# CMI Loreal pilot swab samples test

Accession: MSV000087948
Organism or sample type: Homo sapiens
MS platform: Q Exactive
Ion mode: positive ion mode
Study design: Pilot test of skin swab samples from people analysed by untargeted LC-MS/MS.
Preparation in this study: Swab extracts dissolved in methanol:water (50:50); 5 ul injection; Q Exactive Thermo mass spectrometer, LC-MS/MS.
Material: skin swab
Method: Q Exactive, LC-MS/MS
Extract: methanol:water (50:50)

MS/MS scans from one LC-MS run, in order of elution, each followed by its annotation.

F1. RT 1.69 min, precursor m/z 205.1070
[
81.070[14] <C6H9+>
90.977[18]
95.086[23] <C7H11+>
99.044[15] <C5H7O2+>
105.070[10] <C8H9+>
116.053[9]
123.081[100] <C8H11O+ loss of CH6O4>
124.084[15]
128.951[10]
141.091[19] <C8H13O2+ loss of CH2O2 + H2O>
151.075[57] <C9H11O2+ loss of 3 H2O>
163.940[10]
169.086[34] <C9H13O3+ loss of 2 H2O>
187.097[24] <C9H15O4+ loss of H2O>
]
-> C9H17O5+; most likely C9H16O5 as [M+H]+. No structure assigned. Estimated probability 0.95.

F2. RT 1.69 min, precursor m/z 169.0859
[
79.054[8] <C6H7+ loss of C3H6O3>
81.034[8] <C5H5O+ loss of C4H8O2>
81.070[15] <C6H9+ loss of C3H4O3>
95.049[13] <C6H7O+ loss of C3H6O2>
95.085[19] <C7H11+ loss of C2H2O3>
107.086[7] <C8H11+ loss of CH2O3>
109.029[35] <C6H5O2+ loss of C3H8O>
109.065[73] <C7H9O+ loss of C2H4O2>
111.044[41] <C6H7O2+ loss of C3H6O>
123.081[50] <C8H11O+ loss of CH2O2>
126.031[21] <C6H6O3+•>
141.055[100] <C7H9O3+ loss of C2H4>
151.075[28] <C9H11O2+ loss of H2O>
155.034[22]
]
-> Ion formula C9H13O3+; adduct and structure open. Estimated probability 1.00. May be an in-source fragment of F1.

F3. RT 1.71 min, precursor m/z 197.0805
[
95.049[16] <C6H7O+>
95.086[15] <C7H11+>
99.044[100] <C5H7O2+ loss of C5H6O2>
123.081[17] <C8H11O+ loss of C2H2O3>
125.060[15] <C7H9O2+ loss of C3H4O2>
127.076[20] <C7H11O2+ loss of C3H2O2>
128.951[29]
131.975[16]
137.096[25]
141.091[17] <C8H13O2+ loss of C2O2>
155.107[28]
165.091[39]
181.086[13]
183.102[64]
]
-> Ion formula C10H13O4+; adduct and structure open. Estimated probability 1.00.

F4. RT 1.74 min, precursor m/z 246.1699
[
74.097[5]
85.065[7] <C5H9O+>
123.081[7] <C8H11O+>
125.060[11] <C7H9O2+>
153.091[11] <C9H13O2+ loss of C3H11NO2>
165.091[35] <C10H13O2+ loss of C2H11NO2>
167.107[12] <C10H15O2+ loss of C2H9NO2>
171.065[7]
183.102[100] <C10H15O3+ loss of C2H9NO>
184.105[10]
193.087[9]
211.097[9]
213.113[8]
224.927[15]
]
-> C12H24NO4+; most likely C12H20O4 as [M+NH4]+. No structure assigned. Estimated probability 0.93.

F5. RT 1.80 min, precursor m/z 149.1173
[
59.050[48] <C3H7O+ loss of C4H10O2>
73.065[100] <C4H9O+ loss of C3H8O2>
74.068[5]
100.024[4]
128.019[11]
]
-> C7H17O3+; most likely C7H16O3 as [M+H]+. No structure assigned. Likely class: Organooxygen compounds. Estimated probability 0.99.

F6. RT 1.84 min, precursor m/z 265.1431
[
95.049[55] <C6H7O+>
109.065[70] <C7H9O+>
111.044[45] <C6H7O2+>
119.086[66] <C9H11+>
135.081[100] <C9H11O+>
161.096[63] <C11H13O+>
165.091[74] <C10H13O2+>
173.097[45] <C12H13O+ loss of C3H8O3>
175.076[72] <C11H11O2+ loss of C4H10O2>
175.112[63] <C12H15O+ loss of C3H6O3>
187.112[61] <C13H15O+ loss of C2H6O3>
203.107[57] <C13H15O2+ loss of C2H6O2>
247.133[89] <C15H19O3+ loss of H2O>
265.143[100] <C15H21O4+ precursor>
]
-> Ion formula C15H21O4+; adduct and structure open. Estimated probability 1.00.

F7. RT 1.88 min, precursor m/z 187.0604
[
55.935[6]
81.070[7] <C6H9+>
109.029[7] <C6H5O2+ loss of C2H6O3>
109.065[9] <C7H9O+ loss of CH2O4>
111.044[5] <C6H7O2+ loss of C2H4O3>
123.081[10]
127.039[44] <C6H7O3+ loss of C2H4O2>
141.055[20] <C7H9O3+ loss of CH2O2>
151.076[13]
155.034[100] <C7H7O4+ loss of CH4O>
156.037[8]
163.940[8]
169.086[6]
187.060[5] <C8H11O5+ precursor>
]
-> C8H11O5+; most likely C8H10O5 as [M+H]+. No structure assigned. Estimated probability 0.95.
Structure candidates for C8H10O5 [M+H]+, most likely first: 5,6-dimethoxybenzene-1,2,4-triol, COc1c(O)cc(O)c(O)c1OC 8% | 3,6-dimethoxybenzene-1,2,4-triol, COc1cc(O)c(OC)c(O)c1O (in silico) 7% | 2,4-dimethoxybenzene-1,3,5-triol, COc1c(O)cc(O)c(OC)c1O 4% | 4R-Talactone B, COC(=O)CC1=C(O)C(=O)OC1C 4% | other 77%

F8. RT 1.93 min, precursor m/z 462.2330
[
85.028[10] <C4H5O2+>
103.039[8] <C4H7O3+>
127.039[10] <C6H7O3+>
135.081[11] <C9H11O+>
175.076[10] <C11H11O2+>
175.112[8] <C12H15O+>
187.112[8] <C13H15O+>
201.128[10] <C14H17O+>
203.107[15] <C13H15O2+>
217.122[8] <C14H17O2+>
247.133[28] <C15H19O3+>
248.136[7]
265.143[100] <C15H21O4+>
266.147[18]
]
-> C21H36NO10+; most likely C21H32O10 as [M+NH4]+. No structure assigned. Likely class: Prenol lipids. Estimated probability 0.98.
Structure candidates for C21H32O10 [M+NH4]+, most likely first: dihydrophaseic acid 4-O-glucoside, CC(C=CC1(O)C2(C)COC1(C)CC(OC1OC(CO)C(O)C(O)C1O)C2)=CC(=O)O 27% | CC1C2(OC3OC(CO)C(O)C(O)C3O)CC34CC(=O)OC3(CC(O)C4C)C1(C)CO2 5% | other 68%

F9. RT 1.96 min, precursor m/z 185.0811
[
84.960[9]
109.065[8] <C7H9O+ loss of C2H4O3>
110.036[7]
111.080[8] <C7H11O+ loss of C2H2O3>
117.980[7]
125.060[42] <C7H9O2+ loss of C2H4O2>
127.039[27] <C6H7O3+ loss of C3H6O>
139.076[17] <C8H11O2+ loss of CH2O2>
141.055[10] <C7H9O3+ loss of C2H4O>
153.055[100] <C8H9O3+ loss of CH4O>
154.062[23] <C8H10O3+•>
155.034[60] <C7H7O4+ loss of C2H6>
170.057[9]
185.081[34] <C9H13O4+ precursor>
]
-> Ion formula C9H13O4+; adduct and structure open. Estimated probability 1.00.

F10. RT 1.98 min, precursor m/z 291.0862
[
123.044[50] <C7H7O2+>
124.048[5]
139.039[100] <C7H7O3+>
140.043[7]
147.044[18] <C9H7O2+>
161.060[4] <C10H9O2+>
165.055[15] <C9H9O3+>
179.070[4] <C10H11O3+>
207.065[9] <C11H11O4+ loss of C4H4O2>
291.086[4] <C15H15O6+ precursor>
]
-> Putatively epicatechin (C15H14O6, [M+H]+): Oc1cc(O)c2c(c1)OC(c1ccc(O)c(O)c1)C(O)C2 The isomer 3`,4,4`,5,7-Pentahydroxyflavan (Oc1cc(O)c2c(c1)OC(c1ccc(O)c(O)c1)CC2O) fits about as well. Class: Phenylpropanoids and polyketides / Flavonoids.

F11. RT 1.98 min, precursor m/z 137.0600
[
55.018[4] <C3H3O+ loss of C5H6O>
55.935[6]
67.055[6] <C5H7+ loss of C3H2O2>
81.070[6] <C6H9+ loss of C2O2>
91.054[11] <C7H7+ loss of CH2O2>
93.070[6] <C7H9+ loss of CO2>
95.049[5] <C6H7O+ loss of C2H2O>
95.086[5]
110.060[4]
113.964[6]
121.065[5]
122.036[15] <C7H6O2+•>
128.951[12]
137.060[100] <C8H9O2+ precursor>
]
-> Ion formula C8H9O2+; adduct and structure open. Estimated probability 0.99.

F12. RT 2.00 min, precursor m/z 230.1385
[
85.065[22] <C5H9O+>
93.070[24] <C7H9+>
95.049[100] <C6H7O+>
95.086[31] <C7H11+>
99.044[29] <C5H7O2+>
109.065[21] <C7H9O+>
129.055[16] <C6H9O3+>
135.081[66] <C9H11O+ loss of C2H9NO3>
153.091[47] <C9H13O2+ loss of C2H7NO2>
155.070[17] <C8H11O3+ loss of C3H9NO>
167.107[20] <C10H15O2+ loss of CH5NO2>
177.091[21] <C11H13O2+ loss of 2 H2O + NH3>
195.102[53] <C11H15O3+ loss of H2O + NH3>
213.112[28] <C11H17O4+ loss of NH3>
]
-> Ion formula C11H20NO4+; adduct and structure open. Estimated probability 1.00.

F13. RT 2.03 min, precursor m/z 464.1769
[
85.028[73] <C4H5O2+>
97.028[23] <C5H5O2+>
99.044[17] <C5H7O2+>
103.039[70] <C4H7O3+>
109.029[13] <C6H5O2+>
127.039[100] <C6H7O3+>
145.050[61] <C6H9O4+>
163.060[23] <C6H11O5+>
205.047[9]
207.065[11] <C11H11O4+>
231.065[13] <C13H11O4+>
247.081[8] <C10H15O7+>
249.076[15] <C13H13O5+>
271.080[9]
]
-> C19H30NO12+; most likely C19H26O12 as [M+NH4]+. No structure assigned. Estimated probability 0.96.
Structure candidates for C19H26O12 [M+NH4]+, most likely first: COc1cc(OC2OC(COC(=O)CC(C)(O)CC(=O)O)C(O)C(O)C2O)ccc1O 14% | other 86%

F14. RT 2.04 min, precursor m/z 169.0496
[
81.034[8] <C5H5O+ loss of C3H4O3>
81.070[11] <C6H9+ loss of C2O4>
95.085[7]
109.029[35] <C6H5O2+ loss of C2H4O2>
109.065[18]
111.044[13] <C6H7O2+ loss of C2H2O2>
123.081[11]
126.031[19] <C6H6O3+•>
139.039[6] <C7H7O3+ loss of CH2O>
141.055[100] <C7H9O3+ loss of CO>
141.091[18]
142.058[9]
155.034[14] <C7H7O4+ loss of CH2>
169.050[60] <C8H9O4+ precursor>
]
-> C8H9O4+; most likely C8H8O4 as [M+H]+. No structure assigned. Estimated probability 0.94.
Structure candidates for C8H8O4 [M+H]+, most likely first: 2,6-Dimethoxyquinone, COC1=CC(=O)C=C(OC)C1=O 25% | 2,5-Dimethoxy-1,4-benzoquinone, COC1=CC(=O)C(OC)=CC1=O 19% | 2,3-Dimethoxy-1,4-benzoquinone, COC1=C(OC)C(=O)C=CC1=O 7% | 4,5-dimethoxycyclohexa-3,5-diene-1,2-dione, COC1=CC(=O)C(=O)C=C1OC 4% | 3,5-dimethoxycyclohexa-3,5-diene-1,2-dione, COC1=CC(=O)C(=O)C(OC)=C1 3% | other 42%

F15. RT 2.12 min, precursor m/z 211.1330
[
71.049[14] <C4H7O+>
93.070[11] <C7H9+>
95.049[37] <C6H7O+>
95.085[7] <C7H11+>
99.044[100] <C5H7O2+>
107.049[9] <C7H7O+>
109.065[25] <C7H9O+>
123.081[7] <C8H11O+ loss of C4H8O2>
133.101[10] <C10H13+ loss of C2H6O3>
135.081[36] <C9H11O+ loss of C3H8O2>
151.112[13] <C10H15O+ loss of C2H4O2>
153.091[15] <C9H13O2+ loss of C3H6O>
167.070[15] <C9H11O3+ loss of C3H8>
169.122[20] <C10H17O2+ loss of C2H2O>
]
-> Ion formula C12H19O3+; adduct and structure open. Estimated probability 1.00.

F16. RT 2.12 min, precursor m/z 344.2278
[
89.060[100] <C4H9O2+ from *CCOCCO>
90.063[6]
133.086[62] <C6H13O3+ from *CCOCCOCCO>
134.090[5]
177.112[11] <C8H17O4+ from *CCOCCOCCOCCO>
239.149[3]
327.201[22] <C14H31O8+ loss of NH3>
328.204[4]
]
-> Best structure, with high confidence: heptaethylene glycol, OCCOCCOCCOCCOCCOCCOCCO (C14H30O8, [M+NH4]+). Likely class: Organooxygen compounds. Estimated probability 0.96.
Structure candidates for C14H30O8 [M+NH4]+, most likely first: heptaethylene glycol, OCCOCCOCCOCCOCCOCCOCCO 96% | other 4%

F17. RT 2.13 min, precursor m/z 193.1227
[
57.034[8] <C3H5O+>
59.050[100] <C3H7O+>
71.050[7] <C4H7O+>
89.060[10]
93.070[11] <C7H9+>
105.070[9] <C8H9+ loss of C4H8O2>
107.086[10] <C8H11+ loss of C4H6O2>
133.102[17] <C10H13+ loss of C2H4O2>
135.044[18] <C8H7O2+ loss of C4H10>
135.081[56] <C9H11O+ loss of C3H6O>
139.112[11] <C9H15O+ loss of C3H2O>
149.060[11] <C9H9O2+ loss of C3H8>
157.123[10]
170.974[8]
]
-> Ion formula C12H17O2+; adduct and structure open. Estimated probability 1.00.
Structure candidates for C12H16O2 [M+H]+, most likely first: 4-Methyl-2-(1-phenylethyl)-1,3-dioxolane, CC1COC(C(C)c2ccccc2)O1 19% | other 81%

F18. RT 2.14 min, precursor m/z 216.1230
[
93.070[4] <C7H9+>
95.049[15] <C6H7O+>
97.065[6] <C6H9O+>
99.044[10] <C5H7O2+>
111.081[9] <C7H11O+>
135.081[10] <C9H11O+ loss of CH7NO3>
139.076[13] <C8H11O2+ loss of C2H7NO2>
143.070[7] <C7H11O3+ loss of C3H7NO>
153.091[6] <C9H13O2+ loss of CH5NO2>
163.075[14] <C10H11O2+ loss of 2 H2O + NH3>
181.086[100] <C10H13O3+ loss of H2O + NH3>
182.090[11]
183.102[6]
199.097[22] <C10H15O4+ loss of NH3>
]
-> C10H18NO4+; most likely C10H14O4 as [M+NH4]+. No structure assigned. Estimated probability 0.98.
Structure candidates for C10H14O4 [M+NH4]+, most likely first: 1-(2-methyl-5-oxooxolan-2-yl)pentane-1,4-dione, CC(=O)CCC(=O)C1(C)CCC(=O)O1 15% | 5-methyl-5-[(5-oxooxolan-2-yl)methyl]oxolan-2-one, CC1(CC2CCC(=O)O2)CCC(=O)O1 3% | other 82%

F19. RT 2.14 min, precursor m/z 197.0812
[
73.029[31] <C3H5O2+>
95.049[14] <C6H7O+>
99.044[7] <C5H7O2+ loss of C5H6O2>
125.060[33] <C7H9O2+ loss of C3H4O2>
135.081[9] <C9H11O+ loss of CH2O3>
137.096[4]
139.076[4] <C8H11O2+ loss of C2H2O2>
151.039[100] <C8H7O3+ loss of C2H6O>
151.076[4] <C9H11O2+ loss of CH2O2>
152.042[9]
163.075[8]
179.070[33] <C10H11O3+ loss of H2O>
181.086[17]
197.081[12] <C10H13O4+ precursor>
]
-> C10H13O4+; most likely C10H12O4 as [M+H]+. No structure assigned. Likely class: Organooxygen compounds. Estimated probability 0.98.
Structure candidates for C10H12O4 [M+H]+, most likely first: beta-Hydroxypropiovanillone, COc1cc(C(=O)CCO)ccc1O 12% | other 88%

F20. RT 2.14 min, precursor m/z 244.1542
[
95.049[91] <C6H7O+>
99.044[100] <C5H7O2+>
109.065[47] <C7H9O+>
123.081[24] <C8H11O+>
133.101[24] <C10H13+>
135.081[54] <C9H11O+>
151.112[34] <C10H15O+ loss of C2H7NO3>
153.091[80] <C9H13O2+ loss of C3H9NO2>
169.122[39] <C10H17O2+ loss of C2H5NO2>
175.112[22]
193.123[45]
209.117[20] <C12H17O3+ loss of H2O + NH3>
211.096[22]
211.133[63]
]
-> Ion formula C12H22NO4+; adduct and structure open. Estimated probability 0.98.

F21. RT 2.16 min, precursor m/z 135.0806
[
53.070[10]
55.935[17]
73.065[16]
79.054[44] <C6H7+ loss of C3H4O>
80.049[11]
81.070[20] <C6H9+ loss of C3H2O>
91.054[97] <C7H7+ loss of C2H4O>
93.070[29] <C7H9+ loss of C2H2O>
100.062[11]
107.086[67] <C8H11+ loss of CO>
109.065[24] <C7H9O+ loss of C2H2>
117.070[31] <C9H9+ loss of H2O>
118.065[19]
135.081[100] <C9H11O+ precursor>
]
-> Ion formula C9H11O+; adduct and structure open. Estimated probability 1.00.

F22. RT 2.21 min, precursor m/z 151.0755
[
67.055[6] <C5H7+ loss of C4H4O2>
79.054[7] <C6H7+ loss of C3H4O2>
82.014[6]
93.070[6] <C7H9+ loss of C2H2O2>
95.049[49] <C6H7O+ loss of C3H4O>
95.086[16] <C7H11+ loss of C2O2>
100.024[19]
105.003[9]
105.070[17] <C8H9+ loss of CH2O2>
110.009[6]
123.081[100] <C8H11O+ loss of CO>
124.084[9]
128.019[40]
151.075[11] <C9H11O2+ precursor>
]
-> Ion formula C9H11O2+; adduct and structure open. Estimated probability 0.96.

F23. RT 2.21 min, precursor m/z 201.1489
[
55.055[21] <C4H7+>
71.049[55] <C4H7O+>
73.065[44] <C4H9O+>
81.070[29] <C6H9+>
83.086[42] <C6H11+>
93.070[51] <C7H9+>
95.086[77] <C7H11+>
97.065[100] <C6H9O+>
99.044[44] <C5H7O2+>
99.080[70] <C6H11O+>
111.081[26] <C7H11O+ loss of C4H10O2>
131.975[30]
165.091[24]
183.138[44] <C11H19O2+ loss of H2O>
]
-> Ion formula C11H21O3+; adduct and structure open. Estimated probability 1.00.

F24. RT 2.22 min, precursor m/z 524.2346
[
97.028[8] <C5H5O2+>
115.039[8] <C5H7O3+>
133.050[6] <C5H9O4+>
153.055[13] <C8H9O3+>
163.075[6]
167.070[6] <C9H11O3+>
185.081[100] <C9H13O4+>
186.084[11]
195.102[61] <C11H15O3+>
196.105[7]
197.081[8] <C10H13O4+>
209.081[23] <C11H13O4+>
227.091[14] <C11H15O5+>
281.102[9] <C14H17O6+>
]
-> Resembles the [M+NH4]+ spectrum of Kelampayoside A (COc1cc(OC2OC(COC3OCC(O)(CO)C3O)C(O)C(O)C2O)cc(OC)c1OC, m/z 496.2025); the precursor differs by +C2H4. (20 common, 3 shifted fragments) Formula C22H34O13, [M+NH4]+. Treat the relationship as a lead only.

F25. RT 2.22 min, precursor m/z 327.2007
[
74.097[5]
87.044[3]
89.060[100] <C4H9O2+ from *CCOCCO>
90.063[3]
91.888[4]
91.891[4]
99.044[13] <C5H7O2+>
107.049[3]
133.086[59] <C6H13O3+ from *CCOCCOCCO>
134.089[4]
139.076[3]
177.112[10] <C8H17O4+ from *CCOCCOCCOCCO>
239.149[3]
327.201[6] <C14H31O8+ precursor>
]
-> Best structure, with high confidence: heptaethylene glycol, OCCOCCOCCOCCOCCOCCOCCO (C14H30O8, [M+H]+). Likely class: Organooxygen compounds. Estimated probability 0.97.
Structure candidates for C14H30O8 [M+H]+, most likely first: heptaethylene glycol, OCCOCCOCCOCCOCCOCCOCCO 97% | other 3%

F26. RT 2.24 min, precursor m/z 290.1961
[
74.097[100] <C4H12N+>
99.044[34] <C5H7O2+>
107.086[22] <C8H11+>
109.101[27] <C8H13+>
123.081[20] <C8H11O+>
125.060[38] <C7H9O2+>
125.096[21] <C8H13O+>
195.102[28] <C11H15O3+ loss of C3H13NO2>
209.117[31] <C12H17O3+ loss of C2H11NO2>
209.154[32] <C13H21O2+ loss of CH7NO3>
227.128[38] <C12H19O4+ loss of C2H9NO>
237.112[33]
255.122[29]
290.196[20] <C14H28NO5+ precursor>
]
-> Best ion formula, uncertain: C14H28NO5+. Estimated probability 0.68.

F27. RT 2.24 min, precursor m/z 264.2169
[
71.049[16] <C4H7O+>
73.065[27] <C4H9O+>
93.070[13] <C7H9+>
95.086[8] <C7H11+>
97.065[13] <C6H9O+>
99.081[7] <C6H11O+>
137.133[12] <C10H17+>
147.117[7] <C11H15+>
165.127[11] <C11H17O+ loss of C2H13NO3>
183.138[100] <C11H19O2+ loss of C2H11NO2>
184.142[12]
201.149[73] <C11H21O3+ loss of C2H9NO>
202.152[12]
219.159[9] <C11H23O4+ loss of C2H7N>
]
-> Ion formula C13H30NO4+; adduct and structure open. Estimated probability 0.91.

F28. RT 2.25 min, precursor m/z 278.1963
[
81.070[26] <C6H9+>
95.049[44] <C6H7O+>
95.086[35] <C7H11+>
99.044[47] <C5H7O2+>
123.081[100] <C8H11O+>
141.091[28] <C8H13O2+>
149.023[20]
151.075[84] <C9H11O2+>
153.091[25]
169.086[20]
187.097[19]
207.138[52] <C13H19O2+ loss of H9NO3>
225.149[47] <C13H21O3+ loss of 2 H2O + NH3>
243.122[41]
]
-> Ion formula C13H28NO5+; adduct and structure open. This ion alone may not settle the call. Estimated probability 0.92.

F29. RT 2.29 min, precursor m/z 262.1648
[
81.070[46] <C6H9+>
101.060[23] <C5H9O2+>
123.081[33] <C8H11O+>
163.112[28] <C11H15O+ loss of CH9NO4>
167.107[51] <C10H15O2+ loss of C2H9NO3>
179.107[28] <C11H15O2+ loss of CH9NO3>
181.122[22] <C11H17O2+ loss of CH7NO3>
183.138[35] <C11H19O2+ loss of CH5NO3>
191.107[36] <C12H15O2+ loss of H9NO3>
197.118[41] <C11H17O3+ loss of CH7NO2>
201.149[33] <C11H21O3+ loss of CH3NO2>
209.117[100] <C12H17O3+ loss of 2 H2O + NH3>
227.128[50] <C12H19O4+ loss of H2O + NH3>
245.138[85] <C12H21O5+ loss of NH3>
]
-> C12H24NO5+; most likely C12H20O5 as [M+NH4]+. No structure assigned. Estimated probability 0.97.

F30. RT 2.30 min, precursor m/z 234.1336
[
93.070[4]
95.049[4]
97.065[4] <C6H9O+>
111.081[78] <C7H11O+>
112.084[6]
139.076[100] <C8H11O2+ loss of C2H9NO3>
140.079[11]
157.086[22] <C8H13O3+ loss of C2H7NO2>
181.122[5]
199.097[3]
199.133[6]
217.107[5] <C10H17O5+ loss of NH3>
]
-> C10H20NO5+; most likely C10H16O5 as [M+NH4]+. No structure assigned. Estimated probability 0.97.
